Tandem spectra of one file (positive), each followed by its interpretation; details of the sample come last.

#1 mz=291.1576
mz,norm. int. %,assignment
81.070,7.1,C6H9+
95.086,15.6,C7H11+ (C10H12O4 lost)
107.086,14.4,C8H11+ (C9H12O4 lost)
109.065,5.6,C7H9O+ (C10H14O3 lost)
109.101,7.0,C8H13+ (C9H10O4 lost)
121.065,5.7,C8H9O+ (C9H14O3 lost)
121.101,6.1,C9H13+ (C8H10O4 lost)
123.044,16.9,C7H7O2+ (C10H16O2 lost)
135.080,13.4,C9H11O+ (C8H12O3 lost)
137.096,6.1,C9H13O+ (C8H10O3 lost)
147.080,6.9,C10H11O+ (C7H12O3 lost)
147.117,19.2,C11H15+ (C6H8O4 lost)
153.091,6.0,C9H13O2+ (C8H10O2 lost)
159.117,7.6,C12H15+ (C5H8O4 lost)
163.076,14.4,C10H11O2+ (C7H12O2 lost)
171.080,14.6,C12H11O+ (C5H12O3 lost)
175.075,13.5,C11H11O2+ (C6H12O2 lost)
175.112,7.2,C12H15O+ (C5H8O3 lost)
185.133,6.4,C14H17+ (C3H6O4 lost)
189.091,18.3,C12H13O2+ (C5H10O2 lost)
199.112,6.6,C14H15O+ (C3H8O3 lost)
199.148,14.9,C15H19+ (C2H4O4 lost)
209.133,7.0,C16H17+ (CH6O4 lost)
209.152,10.5,
217.159,18.4,C15H21O+ (C2H2O3 lost)
227.143,100.0,C16H19O+ (CH2O2 + H2O lost)
228.146,13.7,
231.065,14.2,
233.044,13.5,
245.153,83.0,C16H21O2+ (CH2O2 lost)
249.076,22.0,
255.139,12.8,C17H19O2+ (2 H2O lost)
272.098,7.6,
273.147,76.8,C17H21O3+ (H2O lost)
273.180,6.4,
291.158,59.0,precursor
ID: C17H23O4+; most likely C17H22O4 as [M+H]+. No structure assigned. Confidence 0.95. RT 8.5 min.
Chance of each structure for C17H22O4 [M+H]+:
CC1(C(=O)O)CCCC2(C)C3CCC(=O)C=C3C(=O)CC12 (37%)
something else (63%)

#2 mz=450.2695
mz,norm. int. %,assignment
55.055,2.2,
67.055,2.5,
83.086,3.2,
97.101,18.2,C7H13+
107.086,5.1,C8H11+
125.096,28.1,C8H13O+
135.081,2.7,
143.106,2.4,
153.091,4.9,C9H13O2+
171.101,58.3,C9H15O3+
172.105,4.9,
189.112,32.3,C9H17O4+
190.116,3.0,
227.127,92.6,C12H19O4+
228.131,10.3,
245.138,100.0,C12H21O5+
246.141,12.0,
397.221,11.9,C21H33O7+ (2 H2O + NH3 lost)
415.232,11.3,C21H35O8+ (H2O + NH3 lost)
416.235,3.8,
ID: Tentative composition C21H40NO9+. RT 8.5 min.

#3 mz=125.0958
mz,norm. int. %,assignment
55.055,13.2,C4H7+ (C4H6O lost)
60.958,6.3,
67.055,8.2,C5H7+ (C3H6O lost)
69.034,8.4,C4H5O+ (C4H8 lost)
69.070,9.2,C5H9+ (C3H4O lost)
79.055,39.8,C6H7+ (C2H6O lost)
81.015,26.2,
81.070,16.1,C6H9+ (C2H4O lost)
83.049,13.3,C5H7O+ (C3H6 lost)
90.020,6.4,
97.029,15.9,
97.065,6.7,C6H9O+ (C2H4 lost)
97.102,7.9,C7H13+ (CO lost)
107.086,33.8,C8H11+ (H2O lost)
111.021,12.5,
125.096,100.0,precursor
ID: Ion formula C8H13O+; adduct and structure open. Confidence 1.00. RT 8.5 min.

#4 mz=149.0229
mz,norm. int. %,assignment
59.050,5.6,
65.039,1.9,C5H5+ (C3O3 lost)
73.065,10.1,
87.044,0.6,
93.034,0.9,C6H5O+ (C2O2 lost)
93.070,0.6,
105.033,0.8,C7H5O+ (CO2 lost)
111.044,0.6,
121.028,16.2,C7H5O2+ (CO lost)
122.032,0.6,
149.023,100.0,precursor
ID: Ion formula C8H5O3+; adduct and structure open. Confidence 1.00. RT 8.6 min.

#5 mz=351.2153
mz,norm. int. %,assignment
95.086,12.3,C7H11+
107.086,12.9,C8H11+
109.101,29.5,C8H13+
131.085,24.9,C10H11+
137.096,15.7,C9H13O+
143.085,13.1,C11H11+
145.101,19.5,C11H13+
147.116,27.7,C11H15+
157.101,17.7,C12H13+ (C8H18O5 lost)
159.117,16.8,C12H15+ (C8H16O5 lost)
171.116,100.0,C13H15+ (C7H16O5 lost)
173.132,28.3,C13H17+ (C7H14O5 lost)
183.116,12.7,C14H15+ (C6H16O5 lost)
195.117,12.5,
197.132,17.9,
199.148,23.8,C15H19+ (C5H12O5 lost)
201.127,44.5,C14H17O+ (C6H14O4 lost)
209.133,12.9,
211.148,14.0,
213.126,11.2,
219.137,13.9,C14H19O2+ (C6H12O3 lost)
241.195,15.3,C18H25+ (C2H6O5 lost)
251.179,51.0,C19H23+ (CH8O5 lost)
252.182,18.1,
253.194,40.7,C19H25+ (CH6O5 lost)
259.205,22.8,C18H27O+ (C2H4O4 lost)
269.189,99.6,C19H25O+ (CH6O4 lost)
270.193,26.0,
287.199,42.7,C19H27O2+ (CH2O2 + H2O lost)
297.184,99.3,C20H25O2+ (3 H2O lost)
298.187,34.8,
299.200,20.3,
315.194,42.2,C20H27O3+ (2 H2O lost)
316.197,12.0,
333.203,13.3,
351.211,11.0,
ID: Ion formula C20H31O5+; adduct and structure open. Confidence 1.00. RT 8.6 min.

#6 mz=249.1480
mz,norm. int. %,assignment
57.071,4.4,C4H9+ (C11H12O3 lost)
67.055,20.1,C5H7+ (C10H14O3 lost)
73.029,27.1,C3H5O2+ (C12H16O lost)
79.055,26.3,C6H7+ (C9H14O3 lost)
81.070,5.6,C6H9+ (C9H12O3 lost)
83.050,22.4,C5H7O+ (C10H14O2 lost)
85.065,100.0,C5H9O+ (C10H12O2 lost)
93.070,5.2,C7H9+ (C8H12O3 lost)
95.086,3.7,
101.060,5.7,C5H9O2+ (C10H12O lost)
105.070,41.2,C8H9+ (C7H12O3 lost)
107.086,4.9,C8H11+ (C7H10O3 lost)
111.081,17.8,C7H11O+ (C8H10O2 lost)
118.078,14.6,C9H10+•
119.086,11.5,C9H11+ (C6H10O3 lost)
121.101,4.2,C9H13+ (C6H8O3 lost)
123.044,55.8,C7H7O2+ (C8H14O lost)
123.080,5.7,C8H11O+ (C7H10O2 lost)
125.096,13.0,C8H13O+ (C7H8O2 lost)
131.086,3.9,
133.065,17.1,C9H9O+ (C6H12O2 lost)
143.086,4.7,C11H11+ (C4H10O3 lost)
145.101,3.9,
149.096,4.2,C10H13O+ (C5H8O2 lost)
151.075,27.5,C9H11O2+ (C6H10O lost)
159.117,9.6,C12H15+ (C3H6O3 lost)
161.096,49.7,C11H13O+ (C4H8O2 lost)
165.092,4.5,
175.076,3.5,
175.148,3.6,
185.132,13.1,C14H17+ (CH2O2 + H2O lost)
203.107,4.7,C13H15O2+ (C2H6O lost)
203.143,37.9,C14H19O+ (CH2O2 lost)
207.066,3.7,
231.138,40.3,C15H19O2+ (H2O lost)
249.148,75.1,precursor
ID: Ion formula C15H21O3+; adduct and structure open. Confidence 1.00. RT 8.6 min.

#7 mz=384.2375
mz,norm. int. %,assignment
87.044,9.4,C4H7O2+
93.070,8.1,C7H9+
95.086,15.4,C7H11+
99.044,9.7,C5H7O2+
107.086,67.2,C8H11+
109.101,10.6,C8H13+
115.039,7.4,C5H7O3+
121.101,11.0,C9H13+
133.101,9.1,C10H13+
137.097,4.8,C9H13O+
147.117,8.9,C11H15+
149.096,88.1,C10H13O+
150.100,7.9,
155.107,15.9,C9H15O2+
159.117,8.0,C12H15+
167.106,100.0,C10H15O2+
181.086,10.2,C10H13O3+
189.091,4.4,C12H13O2+ (C8H21NO4 lost)
189.163,25.4,C14H21+ (C6H13NO6 lost)
207.174,7.9,C14H23O+ (C6H11NO5 lost)
215.143,7.9,
219.137,16.7,C14H19O2+ (C6H15NO4 lost)
233.117,4.4,
239.180,9.0,C18H23+ (C2H11NO6 lost)
257.190,21.9,C18H25O+ (C2H9NO5 lost)
261.148,7.9,
275.201,9.1,C18H27O2+ (C2H7NO4 lost)
285.184,32.4,C19H25O2+ (CH9NO4 lost)
303.195,58.2,C19H27O3+ (CH7NO3 lost)
304.199,13.2,
313.180,10.1,C20H25O3+ (H9NO3 lost)
321.204,20.2,
324.326,8.5,
331.188,11.8,
344.135,15.2,
349.199,18.7,C20H29O5+ (H2O + NH3 lost)
ID: C20H34NO6+; most likely C20H30O6 as [M+NH4]+. No structure assigned. Confidence 0.93. RT 8.6 min.

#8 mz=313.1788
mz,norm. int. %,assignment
91.055,33.2,C7H7+
92.058,2.2,
95.086,2.5,
107.086,1.4,
145.064,4.0,C10H9O+ (C10H16O2 lost)
149.023,13.7,C8H5O3+ (C12H20 lost)
157.101,7.4,C12H13+ (C8H12O3 lost)
159.080,66.3,C11H11O+ (C9H14O2 lost)
160.083,4.5,
169.101,1.6,
171.116,2.0,
183.116,1.7,
185.096,46.2,C13H13O+ (C7H12O2 lost)
186.099,4.0,
197.096,4.2,C14H13O+ (C6H12O2 lost)
197.132,1.7,
211.075,2.2,
211.111,4.9,C15H15O+ (C5H10O2 lost)
237.090,1.7,
239.178,2.0,
249.163,2.0,
252.150,3.5,
267.174,16.7,C19H23O+ (CH2O2 lost)
268.177,2.2,
295.132,1.5,
313.179,100.0,precursor
ID: Ion formula C20H25O3+; adduct and structure open. Confidence 1.00. RT 8.6 min.

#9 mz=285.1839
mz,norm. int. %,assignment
59.050,15.8,C3H7O+
81.070,14.2,C6H9+
85.065,100.0,C5H9O+
93.070,14.6,C7H9+ (C12H16O2 lost)
95.086,14.1,C7H11+ (C12H14O2 lost)
98.984,11.7,
101.060,29.7,C5H9O2+ (C14H16 lost)
105.070,76.6,C8H9+ (C11H16O2 lost)
107.086,13.7,C8H11+ (C11H14O2 lost)
109.101,26.3,C8H13+ (C11H12O2 lost)
121.101,43.3,C9H13+ (C10H12O2 lost)
131.085,30.9,C10H11+ (C9H14O2 lost)
133.101,12.3,C10H13+ (C9H12O2 lost)
145.101,13.9,C11H13+ (C8H12O2 lost)
147.080,11.3,C10H11O+ (C9H14O lost)
149.060,16.8,C9H9O2+ (C10H16 lost)
151.076,12.4,C9H11O2+ (C10H14 lost)
157.101,12.2,C12H13+ (C7H12O2 lost)
171.080,32.1,C12H11O+ (C7H14O lost)
177.091,100.0,C11H13O2+ (C8H12 lost)
183.117,30.8,C14H15+ (C5H10O2 lost)
197.133,31.3,C15H17+ (C4H8O2 lost)
203.143,14.1,C14H19O+ (C5H6O lost)
205.159,16.7,C14H21O+ (C5H4O lost)
207.117,12.8,C16H15+ (C3H10O2 lost)
211.112,13.1,C15H15O+ (C4H10O lost)
215.107,14.3,C14H15O2+ (C5H10 lost)
221.153,16.8,C14H21O2+ (C5H4 lost)
225.127,43.1,C16H17O+ (C3H8O lost)
227.143,28.6,C16H19O+ (C3H6O lost)
231.138,13.8,C15H19O2+ (C4H6 lost)
233.153,78.5,C15H21O2+ (C4H4 lost)
239.180,33.6,C18H23+ (CH2O2 lost)
249.148,31.8,
267.173,32.8,C19H23O+ (H2O lost)
285.184,87.0,precursor
ID: Ion formula C19H25O2+; adduct and structure open. Confidence 1.00. RT 8.6 min.

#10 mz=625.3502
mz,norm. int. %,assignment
149.023,2.4,
185.096,79.3,C13H13O+
186.099,5.7,
197.097,2.4,
211.112,3.8,
267.174,13.8,C19H23O+
313.179,100.0,C20H25O3+
314.182,9.0,
331.189,3.6,
ID: Ion formula C40H49O6+; adduct and structure open. Confidence 0.97. RT 8.6 min.

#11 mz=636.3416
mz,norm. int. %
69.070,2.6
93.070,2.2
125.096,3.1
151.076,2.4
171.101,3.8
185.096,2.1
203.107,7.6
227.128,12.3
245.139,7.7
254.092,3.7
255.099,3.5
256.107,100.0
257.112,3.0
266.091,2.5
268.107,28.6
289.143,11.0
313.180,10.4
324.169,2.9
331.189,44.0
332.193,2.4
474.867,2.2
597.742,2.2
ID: Unknown. RT 8.7 min.

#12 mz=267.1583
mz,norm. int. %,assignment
55.055,14.5,C4H7+
59.050,36.5,C3H7O+
67.055,11.6,C5H7+
73.029,11.5,C3H5O2+ (C12H18O2 lost)
79.055,32.9,C6H7+ (C9H16O4 lost)
81.070,8.6,C6H9+ (C9H14O4 lost)
83.050,63.6,C5H7O+ (C10H16O3 lost)
85.065,31.3,C5H9O+ (C10H14O3 lost)
91.055,9.9,C7H7+ (C8H16O4 lost)
93.070,57.0,C7H9+ (C8H14O4 lost)
95.086,5.9,C7H11+ (C8H12O4 lost)
101.060,100.0,C5H9O2+ (C10H14O2 lost)
105.070,23.3,C8H9+ (C7H14O4 lost)
111.080,41.2,C7H11O+ (C8H12O3 lost)
119.085,14.2,C9H11+ (C6H12O4 lost)
121.101,69.5,C9H13+ (C6H10O4 lost)
123.044,17.7,C7H7O2+ (C8H16O2 lost)
123.080,5.1,C8H11O+ (C7H12O3 lost)
125.096,13.8,C8H13O+ (C7H10O3 lost)
131.085,6.7,C10H11+ (C5H12O4 lost)
133.064,9.9,C9H9O+ (C6H14O3 lost)
143.085,6.1,C11H11+ (C4H12O4 lost)
147.080,7.9,C10H11O+ (C5H12O3 lost)
149.096,13.2,C10H13O+ (C5H10O3 lost)
151.075,18.3,C9H11O2+ (C6H12O2 lost)
165.090,7.4,C10H13O2+ (C5H10O2 lost)
167.106,6.1,C10H15O2+ (C5H8O2 lost)
175.075,7.1,
175.148,8.0,C13H19+ (C2H4O4 lost)
185.132,9.9,C14H17+ (CH6O4 lost)
193.086,5.9,C11H13O3+ (C4H10O lost)
203.082,10.1,
203.142,36.3,C14H19O+ (CH2O2 + H2O lost)
221.153,23.2,C14H21O2+ (CH2O2 lost)
231.137,26.2,C15H19O2+ (2 H2O lost)
249.148,18.1,C15H21O3+ (H2O lost)
ID: Ion formula C15H23O4+; adduct and structure open. Confidence 1.00. RT 8.7 min.

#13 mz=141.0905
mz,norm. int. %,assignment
55.055,12.7,C4H7+ (C4H6O2 lost)
60.019,3.6,
60.045,9.4,
67.055,22.2,C5H7+ (C3H6O2 lost)
81.034,24.4,C5H5O+ (C3H8O lost)
81.070,38.1,C6H9+ (C2H4O2 lost)
85.029,29.8,C4H5O2+ (C4H8 lost)
87.044,6.3,C4H7O2+ (C4H6 lost)
88.076,7.8,
93.070,5.8,C7H9+ (CH4O2 lost)
95.049,5.0,C6H7O+ (C2H6O lost)
95.086,100.0,C7H11+ (CH2O2 lost)
101.055,12.5,
102.016,4.6,
113.024,4.9,
118.968,6.5,
123.080,30.7,C8H11O+ (H2O lost)
136.978,6.7,
141.091,33.2,precursor
ID: Ion formula C8H13O2+; adduct and structure open. Confidence 1.00. RT 8.7 min.

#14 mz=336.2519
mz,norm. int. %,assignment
69.070,4.8,C5H9+
81.070,10.0,C6H9+
93.070,5.3,C7H9+
95.086,16.5,C7H11+
109.101,33.9,C8H13+
123.117,16.8,C9H15+
131.085,6.1,C10H11+
133.101,13.1,C10H13+
137.096,5.5,C9H13O+ (C11H21NO2 lost)
145.101,5.6,C11H13+ (C9H21NO3 lost)
147.117,15.1,C11H15+ (C9H19NO3 lost)
151.076,4.8,C9H11O2+ (C11H23NO lost)
159.117,11.4,C12H15+ (C8H19NO3 lost)
173.132,10.9,C13H17+ (C7H17NO3 lost)
193.122,17.9,C12H17O2+ (C8H17NO lost)
199.148,11.1,
231.175,4.9,C16H23O+ (C4H11NO2 lost)
237.162,5.3,
245.153,4.9,
245.189,4.9,C17H25O+ (C3H9NO2 lost)
253.194,5.1,C19H25+ (CH9NO3 lost)
255.149,5.3,
255.174,51.0,C18H23O+ (C2H11NO2 lost)
255.211,55.6,C19H27+ (CH7NO3 lost)
268.108,5.7,
271.205,16.9,C19H27O+ (CH7NO2 lost)
273.185,26.2,C18H25O2+ (C2H9NO lost)
273.221,100.0,C19H29O+ (CH5NO2 lost)
274.224,14.5,
283.142,5.6,
301.181,6.3,
301.215,64.5,C20H29O2+ (H2O + NH3 lost)
317.210,7.9,
319.189,18.2,
319.226,38.5,C20H31O3+ (NH3 lost)
320.229,5.9,
ID: Ion formula C20H34NO3+; adduct and structure open. Confidence 1.00. RT 8.7 min.

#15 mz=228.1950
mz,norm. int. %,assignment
55.055,9.8,C4H7+ (C9H19NO2 lost)
67.055,36.3,C5H7+ (C8H19NO2 lost)
69.070,20.5,C5H9+ (C8H17NO2 lost)
71.050,4.1,C4H7O+ (C9H19NO lost)
79.055,6.5,C6H7+ (C7H19NO2 lost)
81.070,42.8,C6H9+ (C7H17NO2 lost)
83.086,35.0,C6H11+ (C7H15NO2 lost)
85.065,2.8,
91.055,6.3,C7H7+ (C6H19NO2 lost)
93.070,13.0,C7H9+ (C6H17NO2 lost)
95.086,100.0,C7H11+ (C6H15NO2 lost)
96.089,4.5,
97.065,9.7,C6H9O+ (C7H17NO lost)
97.101,24.6,C7H13+ (C6H13NO2 lost)
99.081,2.7,
105.070,9.8,C8H9+ (C5H17NO2 lost)
107.085,9.4,C8H11+ (C5H15NO2 lost)
109.101,70.0,C8H13+ (C5H13NO2 lost)
111.080,11.1,C7H11O+ (C6H15NO lost)
114.092,2.7,
119.085,17.4,C9H11+ (C4H15NO2 lost)
121.101,4.8,C9H13+ (C4H13NO2 lost)
123.080,7.7,C8H11O+ (C5H15NO lost)
123.117,7.0,C9H15+ (C4H11NO2 lost)
133.101,21.8,C10H13+ (C3H13NO2 lost)
135.117,5.2,C10H15+ (C3H11NO2 lost)
137.096,9.1,
147.117,11.5,C11H15+ (C2H11NO2 lost)
149.132,9.7,C11H17+ (C2H9NO2 lost)
151.148,8.4,C11H19+ (C2H7NO2 lost)
163.940,12.6,
175.148,64.8,C13H19+ (2 H2O + NH3 lost)
176.151,5.4,
193.158,21.2,C13H21O+ (H2O + NH3 lost)
210.185,5.8,C13H24NO+ (H2O lost)
211.169,2.7,
ID: Ion formula C13H26NO2+; adduct and structure open. Confidence 1.00. RT 8.8 min.

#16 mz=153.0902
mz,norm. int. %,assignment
59.050,21.8,C3H7O+ (C6H6O lost)
69.034,40.5,C4H5O+ (C5H8O lost)
71.941,8.0,
73.065,77.5,C4H9O+ (C5H4O lost)
74.068,14.0,
78.113,8.5,
79.055,22.3,C6H7+ (C3H6O2 lost)
81.070,15.9,C6H9+ (C3H4O2 lost)
83.049,8.8,C5H7O+ (C4H6O lost)
89.002,19.7,
89.060,35.4,
90.022,8.8,
91.054,12.1,C7H7+ (C2H6O2 lost)
93.034,16.4,C6H5O+ (C3H8O lost)
93.070,59.0,C7H9+ (C2H4O2 lost)
95.049,19.1,C6H7O+ (C3H6O lost)
95.086,24.4,C7H11+ (C2H2O2 lost)
97.065,17.6,C6H9O+ (C3H4O lost)
107.086,84.3,C8H11+ (CH2O2 lost)
109.101,23.8,C8H13+ (CO2 lost)
111.044,62.2,C6H7O2+ (C3H6 lost)
111.080,46.6,C7H11O+ (C2H2O lost)
112.893,9.4,
117.070,11.1,C9H9+ (2 H2O lost)
117.960,23.1,
125.060,57.1,C7H9O2+ (C2H4 lost)
125.096,20.9,C8H13O+ (CO lost)
135.044,18.2,
135.081,42.5,C9H11O+ (H2O lost)
135.101,18.3,
135.117,40.6,
153.091,100.0,precursor
ID: Ion formula C9H13O2+; adduct and structure open. Possibly formed in the source. Confidence 1.00. RT 8.8 min.

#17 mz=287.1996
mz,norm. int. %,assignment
57.071,7.5,C4H9+
59.050,25.8,C3H7O+
69.070,57.2,C5H9+
81.070,9.8,C6H9+
85.065,21.1,C5H9O+
91.054,8.2,C7H7+ (C12H20O2 lost)
93.070,28.8,C7H9+ (C12H18O2 lost)
95.086,23.6,C7H11+ (C12H16O2 lost)
105.070,8.7,C8H9+ (C11H18O2 lost)
107.086,10.0,C8H11+ (C11H16O2 lost)
109.102,23.7,C8H13+ (C11H14O2 lost)
111.117,42.9,C8H15+ (C11H12O2 lost)
119.086,27.7,C9H11+ (C10H16O2 lost)
131.085,100.0,C10H11+ (C9H16O2 lost)
133.101,25.6,C10H13+ (C9H14O2 lost)
145.101,54.3,C11H13+ (C8H14O2 lost)
147.117,7.8,C11H15+ (C8H12O2 lost)
149.097,17.5,C10H13O+ (C9H14O lost)
157.101,24.2,C12H13+ (C7H14O2 lost)
159.117,8.4,C12H15+ (C7H12O2 lost)
169.101,7.9,C13H13+ (C6H14O2 lost)
173.096,16.3,C12H13O+ (C7H14O lost)
173.133,8.8,C13H17+ (C6H10O2 lost)
183.117,8.6,C14H15+ (C5H12O2 lost)
185.133,23.1,C14H17+ (C5H10O2 lost)
195.117,45.8,
199.147,15.3,C15H19+ (C4H8O2 lost)
209.133,10.3,C16H17+ (C3H10O2 lost)
211.148,19.0,C16H19+ (C3H8O2 lost)
213.090,7.8,
227.144,21.2,C16H19O+ (C3H8O lost)
227.179,22.2,C17H23+ (C2H4O2 lost)
241.196,25.8,C18H25+ (CH2O2 lost)
251.180,34.4,C19H23+ (2 H2O lost)
269.191,17.6,C19H25O+ (H2O lost)
287.199,67.6,precursor
ID: Ion formula C19H27O2+; adduct and structure open. Confidence 0.99. RT 8.8 min.

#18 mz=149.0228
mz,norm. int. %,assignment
59.050,5.9,
65.039,1.7,C5H5+ (C3O3 lost)
73.065,11.6,
87.044,0.6,
93.034,1.6,C6H5O+ (C2O2 lost)
93.070,0.8,
105.033,0.9,C7H5O+ (CO2 lost)
121.028,16.4,C7H5O2+ (CO lost)
122.031,0.8,
149.023,100.0,precursor
ID: Ion formula C8H5O3+; adduct and structure open. Confidence 1.00. RT 8.9 min.

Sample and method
Organisms in the study include: Bacteria, Fungi
Instrument: Q Exactive Plus
Setting: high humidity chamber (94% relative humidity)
Material: building material coupon swab
Study: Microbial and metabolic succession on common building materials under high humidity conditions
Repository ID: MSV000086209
